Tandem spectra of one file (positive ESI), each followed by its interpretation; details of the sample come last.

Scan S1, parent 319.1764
105.034|4 C7H5O+
138.103|3
148.087|3
166.097|100 C8H12N3O+
180.113|15 C9H14N3O+
198.124|54 C9H16N3O2+
269.139|2
287.150|16 C15H19N4O2+ (CH4O lost)
319.176|47 C16H23N4O3+ precursor
-> Best ion formula, uncertain: C16H23N4O3+. Confidence 0.69. Retention 191 s.

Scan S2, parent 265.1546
88.022|8
120.081|26 C8H10N+
129.070|68 C10H9+
134.097|4 C9H12N+
146.096|100 C10H12N+
148.021|7
162.091|11 C10H12NO+
176.016|30
187.123|10 C12H15N2+ (C2H6O3 lost)
188.107|25 C12H14NO+ (C2H7NO2 lost)
205.133|9 C12H17N2O+ (C2H4O2 lost)
206.117|5 C12H16NO2+ (C2H5NO lost)
247.053|21
247.144|54 C14H19N2O2+ (H2O lost)
-> The ion is C14H21N2O3+. Confidence 1.00. Retention 198 s.

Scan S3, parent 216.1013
84.045|32 C4H6NO+
91.055|13 C7H7+
97.065|5 C6H9O+
103.054|5 C8H7+
125.060|6 C7H9O2+ (C6H5N lost)
129.070|38 C10H9+ (C3H5NO2 lost)
131.049|13 C9H7O+ (C4H7NO lost)
145.065|27 C10H9O+ (C3H5NO lost)
151.939|6
157.065|100 C11H9O+ (C2H5NO lost)
171.055|13
174.091|61 C11H12NO+ (C2H2O lost)
198.094|25
216.102|62 C13H14NO2+ precursor
-> Best ion formula, uncertain: C13H14NO2+. Confidence 0.76. Retention 192 s.

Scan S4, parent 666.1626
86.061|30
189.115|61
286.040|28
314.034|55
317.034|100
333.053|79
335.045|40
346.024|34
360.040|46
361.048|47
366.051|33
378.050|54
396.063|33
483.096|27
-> No annotation. Retention 196 s.

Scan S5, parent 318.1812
84.081|16 C5H10N+
91.055|5 C7H7+
112.076|4 C6H10NO+
120.081|9 C8H10N+
126.091|9 C7H12NO+
129.102|4 C6H13N2O+
130.065|3
175.086|11 C10H11N2O+
203.081|6 C11H11N2O2+
231.149|13 C14H19N2O+ (C3H5NO2 lost)
258.160|5 C15H20N3O+ (C2H4O2 lost)
259.144|100 C15H19N2O2+ (C2H5NO lost)
276.170|52 C15H22N3O2+ (C2H2O lost)
318.181|64 C17H24N3O3+ precursor
-> The ion is C17H24N3O3+. Class: Carboxylic acids and derivatives. Confidence 1.00. Retention 199 s.

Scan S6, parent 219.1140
91.055|2
120.081|100 C8H10N+ (C4H5NO2 lost)
128.058|4
146.096|10 C10H12N+ (C2H3NO2 lost)
160.076|5 C10H10NO+ (C2H5NO lost)
174.091|7 C11H12NO+ (CH3NO lost)
191.118|14 C11H15N2O+ (CO lost)
219.114|24 C12H15N2O2+ precursor
-> The ion is C12H15N2O2+. Class: Carboxylic acids and derivatives. Confidence 1.00. Retention 192 s.
Ranked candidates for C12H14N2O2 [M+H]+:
Cyclo(L-Phe-Ala), CC1NC(=O)C(Cc2ccccc2)NC1=O: 0.46
something else: 0.54

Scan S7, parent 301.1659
86.061|3 C4H8NO+
90.977|2
95.061|3 C5H7N2+
105.034|2
112.087|17 C5H10N3+
122.060|20 C7H8NO+
130.097|3 C5H12N3O+
162.102|2
180.113|51 C9H14N3O+
189.102|3 C11H13N2O+
190.086|3 C11H12NO2+
239.081|2
283.105|9
301.166|100 C16H21N4O2+ precursor
-> Best ion formula, uncertain: C16H21N4O2+. Confidence 0.69. Retention 197 s.

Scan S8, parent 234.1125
84.045|33 C4H6NO+
91.055|19 C7H7+
103.054|4
129.070|42 C10H9+
131.049|10 C9H7O+
145.065|25 C10H9O+ (C3H7NO2 lost)
146.096|4
156.081|5 C11H10N+ (C2H6O3 lost)
157.065|100 C11H9O+ (C2H7NO2 lost)
174.091|64 C11H12NO+ (C2H4O2 lost)
175.075|58 C11H11O2+ (C2H5NO lost)
192.102|4 C11H14NO2+ (C2H2O lost)
216.102|36 C13H14NO2+ (H2O lost)
234.113|27 C13H16NO3+ precursor
-> The ion is C13H16NO3+. Confidence 1.00. Retention 190 s.

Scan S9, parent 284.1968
84.081|11 C5H10N+
86.097|4 C5H12N+
112.076|4
126.091|10 C7H12NO+
129.102|3
141.102|9 C7H13N2O+
169.097|4 C8H13N2O2+
197.165|13 C11H21N2O+ (C3H5NO2 lost)
207.149|2
224.175|4 C12H22N3O+ (C2H4O2 lost)
225.160|100 C12H21N2O2+ (C2H5NO lost)
242.186|57 C12H24N3O2+ (C2H2O lost)
266.186|3
284.197|77 C14H26N3O3+ precursor
-> The ion is C14H26N3O3+. Confidence 0.99. Retention 193 s.

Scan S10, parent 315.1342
145.065|4
188.107|5 C12H14NO+
211.086|14 C13H11N2O+
235.086|5 C15H11N2O+ (C2H8O3 lost)
239.081|22 C14H11N2O2+ (C3H8O2 lost)
247.086|3
256.094|6
265.097|3
274.105|27
283.107|100 C16H15N2O3+ (CH4O lost)
297.123|2
315.134|4 C17H19N2O4+ precursor
-> C17H19N2O4+; most likely C17H18N2O4 as [M+H]+. No structure assigned. Confidence 0.96. Retention 192 s.
Ranked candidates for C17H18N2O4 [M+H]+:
COC(CC(=O)c1nccc2c1[nH]c1ccccc12)C(O)CO (in silico): 0.18
something else: 0.82

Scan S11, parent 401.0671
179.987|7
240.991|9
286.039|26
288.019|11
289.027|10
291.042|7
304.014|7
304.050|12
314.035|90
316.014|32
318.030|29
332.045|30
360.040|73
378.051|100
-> No annotation. Retention 190 s.

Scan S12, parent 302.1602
85.029|100 C4H5O2+
91.039|7 C3H7O3+
97.029|23 C5H5O2+
99.044|4 C5H7O2+
105.070|7 C8H9+
109.029|8 C6H5O2+
120.081|11
127.039|36 C6H7O3+
145.049|62 C6H9O4+
163.060|10 C6H11O5+
180.087|5 C6H14NO5+
224.898|4
237.908|3
261.123|15
-> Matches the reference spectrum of Phenylethyl 2-Glucoside. Formula C14H20O6, ion [M+NH4]+, structure OCC1OC(OCCc2ccccc2)C(O)C(O)C1O. Stereochemistry is not determined. Retention 202 s.

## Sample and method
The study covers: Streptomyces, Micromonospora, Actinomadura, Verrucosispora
Acquired on: Q Exactive
Medium: medium A1
Method: Q Exactive, C18, positive mode
Time: 7 days
Material: bacterial culture crude extract
Extract: ethyl acetate
Strain: PTE-061
Project: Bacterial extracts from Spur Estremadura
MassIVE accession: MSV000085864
